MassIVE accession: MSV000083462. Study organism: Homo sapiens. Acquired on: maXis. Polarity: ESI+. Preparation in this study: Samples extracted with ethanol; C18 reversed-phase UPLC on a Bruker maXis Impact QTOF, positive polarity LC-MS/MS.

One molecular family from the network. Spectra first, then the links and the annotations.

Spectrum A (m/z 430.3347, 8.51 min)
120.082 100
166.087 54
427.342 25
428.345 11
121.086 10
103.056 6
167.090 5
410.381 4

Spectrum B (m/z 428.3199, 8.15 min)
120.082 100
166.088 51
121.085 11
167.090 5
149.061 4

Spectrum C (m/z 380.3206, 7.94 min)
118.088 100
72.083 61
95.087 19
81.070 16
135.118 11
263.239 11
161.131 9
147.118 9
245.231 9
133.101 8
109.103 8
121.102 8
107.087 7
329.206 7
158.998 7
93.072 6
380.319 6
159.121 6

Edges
A vs B: delta m/z 2.015, +H2
B vs C: delta m/z 47.999, +C4

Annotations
B: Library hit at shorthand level: FA 18:2 amide of phenylalanine | C27H41NO3 | [M+H]+.
A: Ion C27H44NO3+, likely [M+H]+ of C27H43NO3; structure open. Likely class: Carboxylic acids and derivatives.
C: Ion C23H42NO3+, likely [M+H]+ of C23H41NO3; structure open. Likely class: Carboxylic acids and derivatives.
